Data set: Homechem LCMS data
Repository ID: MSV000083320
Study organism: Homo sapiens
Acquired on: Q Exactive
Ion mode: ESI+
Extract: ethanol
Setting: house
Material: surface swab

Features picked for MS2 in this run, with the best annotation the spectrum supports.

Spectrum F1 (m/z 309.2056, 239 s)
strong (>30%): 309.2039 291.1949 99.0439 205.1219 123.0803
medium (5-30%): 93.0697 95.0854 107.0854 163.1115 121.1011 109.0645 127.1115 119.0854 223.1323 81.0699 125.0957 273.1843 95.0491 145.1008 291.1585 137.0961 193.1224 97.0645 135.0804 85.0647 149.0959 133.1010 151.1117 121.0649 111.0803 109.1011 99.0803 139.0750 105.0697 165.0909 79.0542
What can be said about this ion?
Ion formula C18H29O4+; adduct and structure open. (p = 1.00).
Annotated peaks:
  79.0542 C6H7+
  81.0699 C6H9+
  85.0647 C5H9O+
  93.0697 C7H9+
  95.0491 C6H7O+
  95.0854 C7H11+
  97.0645 C6H9O+
  99.0439 C5H7O2+
  99.0803 C6H11O+
  105.0697 C8H9+
  107.0854 C8H11+
  109.0645 C7H9O+
  109.1011 C8H13+
  111.0803 C7H11O+
  119.0854 C9H11+
  121.0649 C8H9O+
  121.1011 C9H13+
  127.1115 C8H15O+
  133.1010 C10H13+
  137.0961 C9H13O+
  139.0750 C8H11O2+
  145.1008 C11H13+
  149.0959 C10H13O+
  151.1117 C10H15O+
  163.1115 C11H15O+
  165.0909 C10H13O2+
  193.1224 C12H17O2+
  205.1219 C13H17O2+
  223.1323 C13H19O3+
  273.1843 C18H25O2+
  291.1949 C18H27O3+
  309.2039 C18H29O4+ precursor

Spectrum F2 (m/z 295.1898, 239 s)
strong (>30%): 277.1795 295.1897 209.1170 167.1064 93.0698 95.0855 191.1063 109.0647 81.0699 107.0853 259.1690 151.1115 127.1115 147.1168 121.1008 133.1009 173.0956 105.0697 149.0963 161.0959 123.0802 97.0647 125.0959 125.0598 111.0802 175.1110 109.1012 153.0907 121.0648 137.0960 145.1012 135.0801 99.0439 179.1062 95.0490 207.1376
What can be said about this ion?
Ion formula C17H27O4+; adduct and structure open. (p = 0.99).
Ranked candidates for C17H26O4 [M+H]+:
  Phytuberin, CC(=O)OC(C)(C)C1CCC2(C)COC3(C)C=COC23C1 6%
  CCC1=C(C)OC2OC3(C)CCC4C(C)CCC1C24OO3 4%
  other 90%
Annotated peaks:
  81.0699 C6H9+
  93.0698 C7H9+
  95.0490 C6H7O+
  95.0855 C7H11+
  97.0647 C6H9O+
  99.0439 C5H7O2+
  105.0697 C8H9+
  107.0853 C8H11+
  109.0647 C7H9O+
  109.1012 C8H13+
  111.0802 C7H11O+
  121.0648 C8H9O+
  121.1008 C9H13+
  125.0598 C7H9O2+
  127.1115 C8H15O+
  133.1009 C10H13+
  137.0960 C9H13O+
  145.1012 C11H13+
  147.1168 C11H15+
  149.0963 C10H13O+
  151.1115 C10H15O+
  153.0907 C9H13O2+
  161.0959 C11H13O+
  167.1064 C10H15O2+
  175.1110 C12H15O+
  179.1062 C11H15O2+
  191.1063 C12H15O2+
  207.1376 C13H19O2+
  209.1170 C12H17O3+
  259.1690 C17H23O2+
  277.1795 C17H25O3+
  295.1897 C17H27O4+ precursor

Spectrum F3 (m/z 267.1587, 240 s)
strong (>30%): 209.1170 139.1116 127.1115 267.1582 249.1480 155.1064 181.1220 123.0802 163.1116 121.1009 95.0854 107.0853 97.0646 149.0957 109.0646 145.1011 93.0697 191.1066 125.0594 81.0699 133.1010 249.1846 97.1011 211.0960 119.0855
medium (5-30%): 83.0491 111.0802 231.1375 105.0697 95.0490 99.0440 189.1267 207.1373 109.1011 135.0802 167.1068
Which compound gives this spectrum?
Ion formula C15H23O4+; adduct and structure open. (p = 1.00).
Annotated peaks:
  81.0699 C6H9+
  83.0491 C5H7O+
  93.0697 C7H9+
  95.0490 C6H7O+
  95.0854 C7H11+
  97.0646 C6H9O+
  97.1011 C7H13+
  99.0440 C5H7O2+
  105.0697 C8H9+
  107.0853 C8H11+
  109.0646 C7H9O+
  109.1011 C8H13+
  111.0802 C7H11O+
  119.0855 C9H11+
  121.1009 C9H13+
  125.0594 C7H9O2+
  127.1115 C8H15O+
  133.1010 C10H13+
  139.1116 C9H15O+
  145.1011 C11H13+
  149.0957 C10H13O+
  155.1064 C9H15O2+
  163.1116 C11H15O+
  167.1068 C10H15O2+
  181.1220 C11H17O2+
  189.1267 C13H17O+
  191.1066 C12H15O2+
  207.1373 C13H19O2+
  209.1170 C12H17O3+
  211.0960 C11H15O4+
  231.1375 C15H19O2+
  249.1480 C15H21O3+
  267.1582 C15H23O4+ precursor

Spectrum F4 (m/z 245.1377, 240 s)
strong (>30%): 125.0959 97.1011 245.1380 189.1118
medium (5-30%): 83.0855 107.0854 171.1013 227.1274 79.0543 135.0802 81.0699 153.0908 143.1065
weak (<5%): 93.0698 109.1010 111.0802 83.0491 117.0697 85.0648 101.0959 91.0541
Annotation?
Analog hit: Diethyl 2-methyl-3-oxosuccinate | CCOC(=O)C(=O)C(C)C(=O)OCC | [M+H]+ | delta +42.0470 | +C3H6. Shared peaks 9, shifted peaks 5. That gives C12H20O5 ([M+H]+). The scaffold is a hypothesis.
Annotated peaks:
  79.0543 C6H7+
  81.0699 C6H9+
  83.0855 C6H11+
  93.0698 C7H9+
  97.1011 C7H13+
  101.0959 C6H13O+
  107.0854 C8H11+
  109.1010 C8H13+
  111.0802 C7H11O+
  153.0908 C9H13O2+
  171.1013 C9H15O3+
  189.1118 C9H17O4+
  245.1380 C12H21O5+ precursor

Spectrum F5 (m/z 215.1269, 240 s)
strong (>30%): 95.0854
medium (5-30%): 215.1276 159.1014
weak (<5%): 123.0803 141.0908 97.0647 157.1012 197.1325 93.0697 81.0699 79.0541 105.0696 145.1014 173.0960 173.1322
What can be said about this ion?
Likely formula C11H18O4 ([M+H]+, ion C11H19O4+). (p = 0.90).
Annotated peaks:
  95.0854 C7H11+
  141.0908 C8H13O2+
  159.1014 C8H15O3+
  215.1276 C11H19O4+ precursor

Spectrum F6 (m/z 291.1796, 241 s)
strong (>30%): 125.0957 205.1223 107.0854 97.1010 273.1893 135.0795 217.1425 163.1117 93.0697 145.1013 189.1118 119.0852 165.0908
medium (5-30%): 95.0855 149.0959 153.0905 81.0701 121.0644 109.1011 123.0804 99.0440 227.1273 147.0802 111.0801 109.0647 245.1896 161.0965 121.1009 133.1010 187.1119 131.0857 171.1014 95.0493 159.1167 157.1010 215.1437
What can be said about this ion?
Likely formula C14H26O6 ([M+H]+, ion C14H27O6+). (p = 0.98).
Annotated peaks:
  81.0701 C6H9+
  93.0697 C7H9+
  95.0493 C6H7O+
  95.0855 C7H11+
  97.1010 C7H13+
  99.0440 C5H7O2+
  107.0854 C8H11+
  109.0647 C7H9O+
  109.1011 C8H13+
  111.0801 C7H11O+
  119.0852 C9H11+
  121.0644 C8H9O+
  121.1009 C9H13+
  131.0857 C10H11+
  133.1010 C10H13+
  145.1013 C11H13+
  147.0802 C10H11O+
  149.0959 C10H13O+
  153.0905 C9H13O2+
  157.1010 C12H13+
  159.1167 C12H15+
  161.0965 C11H13O+
  163.1117 C11H15O+
  171.1014 C9H15O3+
  187.1119 C13H15O+
  189.1118 C9H17O4+
  205.1223 C13H17O2+
  217.1425 C11H21O4+
  227.1273 C12H19O4+

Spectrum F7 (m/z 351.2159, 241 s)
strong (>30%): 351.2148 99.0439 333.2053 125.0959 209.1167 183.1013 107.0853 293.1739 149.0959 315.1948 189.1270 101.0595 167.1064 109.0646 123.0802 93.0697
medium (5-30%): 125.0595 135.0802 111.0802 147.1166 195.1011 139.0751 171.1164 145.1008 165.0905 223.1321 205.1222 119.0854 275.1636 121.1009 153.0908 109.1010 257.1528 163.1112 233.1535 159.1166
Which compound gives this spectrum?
Ion formula C20H31O5+; adduct and structure open. (p = 1.00).
Annotated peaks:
  93.0697 C7H9+
  99.0439 C5H7O2+
  101.0595 C5H9O2+
  107.0853 C8H11+
  109.0646 C7H9O+
  109.1010 C8H13+
  111.0802 C7H11O+
  119.0854 C9H11+
  121.1009 C9H13+
  125.0595 C7H9O2+
  139.0751 C8H11O2+
  145.1008 C11H13+
  147.1166 C11H15+
  149.0959 C10H13O+
  153.0908 C9H13O2+
  159.1166 C12H15+
  163.1112 C11H15O+
  165.0905 C10H13O2+
  167.1064 C10H15O2+
  171.1164 C13H15+
  183.1013 C10H15O3+
  189.1270 C13H17O+
  195.1011 C11H15O3+
  205.1222 C13H17O2+
  209.1167 C12H17O3+
  223.1321 C13H19O3+
  233.1535 C15H21O2+
  257.1528 C17H21O2+
  275.1636 C17H23O3+
  293.1739 C17H25O4+
  315.1948 C20H27O3+
  333.2053 C20H29O4+
  351.2148 C20H31O5+ precursor

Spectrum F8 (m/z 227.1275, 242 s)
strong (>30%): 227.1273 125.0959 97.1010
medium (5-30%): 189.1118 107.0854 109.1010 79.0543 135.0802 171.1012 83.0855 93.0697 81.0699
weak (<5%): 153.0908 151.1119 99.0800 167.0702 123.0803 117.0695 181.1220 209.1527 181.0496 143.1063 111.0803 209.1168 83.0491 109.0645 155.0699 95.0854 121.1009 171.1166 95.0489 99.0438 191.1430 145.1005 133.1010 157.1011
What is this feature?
Ion formula C12H19O4+; adduct and structure open. (p = 1.00).
Annotated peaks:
  79.0543 C6H7+
  81.0699 C6H9+
  83.0491 C5H7O+
  83.0855 C6H11+
  93.0697 C7H9+
  95.0854 C7H11+
  97.1010 C7H13+
  99.0800 C6H11O+
  107.0854 C8H11+
  109.0645 C7H9O+
  109.1010 C8H13+
  111.0803 C7H11O+
  117.0695 C9H9+
  121.1009 C9H13+
  143.1063 C8H15O2+
  151.1119 C10H15O+
  153.0908 C9H13O2+
  155.0699 C8H11O3+
  167.0702 C9H11O3+
  171.1012 C9H15O3+
  181.1220 C11H17O2+
  189.1118 C9H17O4+
  209.1168 C12H17O3+
  227.1273 C12H19O4+ precursor

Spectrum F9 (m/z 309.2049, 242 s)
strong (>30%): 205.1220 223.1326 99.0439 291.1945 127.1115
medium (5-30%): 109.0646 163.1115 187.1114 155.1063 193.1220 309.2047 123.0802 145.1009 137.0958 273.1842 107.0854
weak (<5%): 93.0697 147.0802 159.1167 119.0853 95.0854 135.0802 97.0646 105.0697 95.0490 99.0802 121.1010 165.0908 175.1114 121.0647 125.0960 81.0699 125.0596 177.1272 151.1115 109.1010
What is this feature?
Ion formula C18H29O4+; adduct and structure open. (p = 0.99).
Annotated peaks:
  93.0697 C7H9+
  95.0854 C7H11+
  97.0646 C6H9O+
  99.0439 C5H7O2+
  107.0854 C8H11+
  109.0646 C7H9O+
  119.0853 C9H11+
  127.1115 C8H15O+
  137.0958 C9H13O+
  145.1009 C11H13+
  147.0802 C10H11O+
  155.1063 C9H15O2+
  159.1167 C12H15+
  163.1115 C11H15O+
  193.1220 C12H17O2+
  205.1220 C13H17O2+
  223.1326 C13H19O3+
  273.1842 C18H25O2+
  291.1945 C18H27O3+
  309.2047 C18H29O4+ precursor

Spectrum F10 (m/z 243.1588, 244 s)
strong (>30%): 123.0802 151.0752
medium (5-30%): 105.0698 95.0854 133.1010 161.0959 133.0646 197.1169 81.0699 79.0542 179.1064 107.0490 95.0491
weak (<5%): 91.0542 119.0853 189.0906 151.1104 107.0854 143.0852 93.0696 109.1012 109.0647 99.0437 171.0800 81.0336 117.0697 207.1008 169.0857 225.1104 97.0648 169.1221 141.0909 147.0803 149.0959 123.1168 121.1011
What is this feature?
Likely formula C13H22O4 ([M+H]+, ion C13H23O4+). (p = 0.90).
Annotated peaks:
  79.0542 C6H7+
  81.0699 C6H9+
  91.0542 C7H7+
  95.0491 C6H7O+
  95.0854 C7H11+
  105.0698 C8H9+
  107.0490 C7H7O+
  119.0853 C9H11+
  133.0646 C9H9O+
  133.1010 C10H13+
  161.0959 C11H13O+
  179.1064 C11H15O2+
  197.1169 C11H17O3+

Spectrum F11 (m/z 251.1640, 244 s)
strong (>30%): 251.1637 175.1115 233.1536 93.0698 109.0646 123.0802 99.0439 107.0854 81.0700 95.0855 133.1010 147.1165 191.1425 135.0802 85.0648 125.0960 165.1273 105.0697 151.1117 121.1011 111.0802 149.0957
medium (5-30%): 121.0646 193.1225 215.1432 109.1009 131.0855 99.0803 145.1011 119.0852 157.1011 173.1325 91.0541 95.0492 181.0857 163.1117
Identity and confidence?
Ion formula C15H23O3+; adduct and structure open. (p = 1.00).
Annotated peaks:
  81.0700 C6H9+
  85.0648 C5H9O+
  91.0541 C7H7+
  93.0698 C7H9+
  95.0492 C6H7O+
  95.0855 C7H11+
  99.0439 C5H7O2+
  99.0803 C6H11O+
  105.0697 C8H9+
  107.0854 C8H11+
  109.0646 C7H9O+
  109.1009 C8H13+
  111.0802 C7H11O+
  119.0852 C9H11+
  121.0646 C8H9O+
  121.1011 C9H13+
  131.0855 C10H11+
  133.1010 C10H13+
  145.1011 C11H13+
  147.1165 C11H15+
  149.0957 C10H13O+
  151.1117 C10H15O+
  157.1011 C12H13+
  163.1117 C11H15O+
  165.1273 C11H17O+
  173.1325 C13H17+
  175.1115 C12H15O+
  181.0857 C10H13O3+
  191.1425 C13H19O+
  193.1225 C12H17O2+
  215.1432 C15H19O+
  233.1536 C15H21O2+
  251.1637 C15H23O3+ precursor

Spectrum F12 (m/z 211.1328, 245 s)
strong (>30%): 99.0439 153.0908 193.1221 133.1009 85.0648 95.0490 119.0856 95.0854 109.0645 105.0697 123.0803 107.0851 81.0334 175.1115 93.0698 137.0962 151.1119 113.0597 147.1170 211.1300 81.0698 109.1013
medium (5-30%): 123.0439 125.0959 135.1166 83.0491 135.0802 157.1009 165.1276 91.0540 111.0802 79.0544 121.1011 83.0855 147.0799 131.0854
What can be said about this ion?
Ion formula C12H19O3+; adduct and structure open. (p = 1.00).
Annotated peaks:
  79.0544 C6H7+
  81.0334 C5H5O+
  81.0698 C6H9+
  83.0491 C5H7O+
  83.0855 C6H11+
  85.0648 C5H9O+
  91.0540 C7H7+
  93.0698 C7H9+
  95.0490 C6H7O+
  95.0854 C7H11+
  99.0439 C5H7O2+
  105.0697 C8H9+
  107.0851 C8H11+
  109.0645 C7H9O+
  109.1013 C8H13+
  111.0802 C7H11O+
  113.0597 C6H9O2+
  119.0856 C9H11+
  121.1011 C9H13+
  123.0439 C7H7O2+
  131.0854 C10H11+
  133.1009 C10H13+
  135.1166 C10H15+
  137.0962 C9H13O+
  147.0799 C10H11O+
  147.1170 C11H15+
  151.1119 C10H15O+
  153.0908 C9H13O2+
  157.1009 C12H13+
  165.1276 C11H17O+
  175.1115 C12H15O+
  193.1221 C12H17O2+

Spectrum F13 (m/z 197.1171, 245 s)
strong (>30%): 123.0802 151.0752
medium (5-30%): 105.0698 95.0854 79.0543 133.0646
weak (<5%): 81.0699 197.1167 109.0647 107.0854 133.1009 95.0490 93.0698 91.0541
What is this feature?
Ion formula C11H17O3+; adduct and structure open. (p = 1.00).
Annotated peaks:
  79.0543 C6H7+
  95.0854 C7H11+
  105.0698 C8H9+
  133.0646 C9H9O+
  151.0752 C9H11O2+
  197.1167 C11H17O3+ precursor

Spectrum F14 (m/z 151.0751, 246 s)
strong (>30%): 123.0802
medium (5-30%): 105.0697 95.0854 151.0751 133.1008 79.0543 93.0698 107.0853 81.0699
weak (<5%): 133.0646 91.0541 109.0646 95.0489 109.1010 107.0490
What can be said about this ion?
Ion formula C9H11O2+; adduct and structure open. (p = 1.00).
Annotated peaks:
  79.0543 C6H7+
  81.0699 C6H9+
  91.0541 C7H7+
  93.0698 C7H9+
  95.0854 C7H11+
  105.0697 C8H9+
  107.0853 C8H11+
  133.0646 C9H9O+
  151.0751 C9H11O2+ precursor

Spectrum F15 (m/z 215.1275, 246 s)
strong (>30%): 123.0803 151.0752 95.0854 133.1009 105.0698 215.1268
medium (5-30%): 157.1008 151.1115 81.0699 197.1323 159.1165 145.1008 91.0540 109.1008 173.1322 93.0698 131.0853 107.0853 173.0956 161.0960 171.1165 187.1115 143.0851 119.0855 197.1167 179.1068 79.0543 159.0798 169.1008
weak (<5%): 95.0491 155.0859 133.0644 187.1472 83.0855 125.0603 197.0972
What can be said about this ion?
Likely formula C11H18O4 ([M+H]+, ion C11H19O4+). (p = 0.93).
Annotated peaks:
  79.0543 C6H7+
  81.0699 C6H9+
  83.0855 C6H11+
  91.0540 C7H7+
  93.0698 C7H9+
  95.0491 C6H7O+
  95.0854 C7H11+
  105.0698 C8H9+
  107.0853 C8H11+
  109.1008 C8H13+
  119.0855 C9H11+
  131.0853 C10H11+
  133.0644 C9H9O+
  133.1009 C10H13+
  143.0851 C11H11+
  151.0752 C9H11O2+
  151.1115 C10H15O+
  161.0960 C11H13O+
  179.1068 C11H15O2+
  197.1167 C11H17O3+
  215.1268 C11H19O4+ precursor

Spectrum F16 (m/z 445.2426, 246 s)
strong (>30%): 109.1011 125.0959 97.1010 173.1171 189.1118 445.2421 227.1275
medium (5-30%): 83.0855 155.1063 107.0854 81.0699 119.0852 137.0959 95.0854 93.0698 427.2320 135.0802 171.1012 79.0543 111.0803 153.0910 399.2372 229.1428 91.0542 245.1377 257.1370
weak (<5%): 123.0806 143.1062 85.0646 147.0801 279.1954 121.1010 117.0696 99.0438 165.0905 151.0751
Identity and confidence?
Best ion formula, uncertain: C22H37O9+. (p = 0.88).
Annotated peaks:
  79.0543 C6H7+
  81.0699 C6H9+
  83.0855 C6H11+
  91.0542 C7H7+
  93.0698 C7H9+
  95.0854 C7H11+
  97.1010 C7H13+
  107.0854 C8H11+
  109.1011 C8H13+
  111.0803 C7H11O+
  119.0852 C9H11+
  137.0959 C9H13O+
  153.0910 C9H13O2+
  155.1063 C9H15O2+
  171.1012 C9H15O3+
  173.1171 C9H17O3+
  189.1118 C9H17O4+
  227.1275 C12H19O4+
  229.1428 C12H21O4+
  245.1377 C12H21O5+
  257.1370 C13H21O5+
  399.2372 C21H35O7+
  427.2320 C22H35O8+
  445.2421 C22H37O9+ precursor

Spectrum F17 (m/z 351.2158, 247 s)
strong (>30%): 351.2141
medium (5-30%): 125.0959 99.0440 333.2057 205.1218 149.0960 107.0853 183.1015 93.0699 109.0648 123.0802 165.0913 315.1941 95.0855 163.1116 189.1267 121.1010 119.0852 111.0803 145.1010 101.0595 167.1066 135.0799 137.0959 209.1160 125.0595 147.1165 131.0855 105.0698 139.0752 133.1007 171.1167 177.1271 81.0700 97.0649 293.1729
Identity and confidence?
Ion formula C20H31O5+; adduct and structure open. (p = 1.00).
Annotated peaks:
  81.0700 C6H9+
  93.0699 C7H9+
  95.0855 C7H11+
  97.0649 C6H9O+
  99.0440 C5H7O2+
  101.0595 C5H9O2+
  105.0698 C8H9+
  107.0853 C8H11+
  109.0648 C7H9O+
  111.0803 C7H11O+
  119.0852 C9H11+
  121.1010 C9H13+
  125.0595 C7H9O2+
  131.0855 C10H11+
  133.1007 C10H13+
  137.0959 C9H13O+
  139.0752 C8H11O2+
  145.1010 C11H13+
  147.1165 C11H15+
  149.0960 C10H13O+
  163.1116 C11H15O+
  165.0913 C10H13O2+
  167.1066 C10H15O2+
  171.1167 C13H15+
  177.1271 C12H17O+
  183.1015 C10H15O3+
  189.1267 C13H17O+
  205.1218 C13H17O2+
  209.1160 C12H17O3+
  315.1941 C20H27O3+
  333.2057 C20H29O4+
  351.2141 C20H31O5+ precursor

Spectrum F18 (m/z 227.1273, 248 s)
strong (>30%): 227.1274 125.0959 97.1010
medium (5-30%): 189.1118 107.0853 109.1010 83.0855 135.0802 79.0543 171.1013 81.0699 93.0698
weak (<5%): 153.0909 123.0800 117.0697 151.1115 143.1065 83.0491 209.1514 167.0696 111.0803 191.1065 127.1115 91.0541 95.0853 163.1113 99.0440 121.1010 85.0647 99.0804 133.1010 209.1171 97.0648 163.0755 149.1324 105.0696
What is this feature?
Ion formula C12H19O4+; adduct and structure open. May be an in-source fragment. (p = 1.00).
Annotated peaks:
  79.0543 C6H7+
  81.0699 C6H9+
  83.0491 C5H7O+
  83.0855 C6H11+
  93.0698 C7H9+
  97.1010 C7H13+
  107.0853 C8H11+
  109.1010 C8H13+
  117.0697 C9H9+
  143.1065 C8H15O2+
  151.1115 C10H15O+
  153.0909 C9H13O2+
  171.1013 C9H15O3+
  189.1118 C9H17O4+
  227.1274 C12H19O4+ precursor
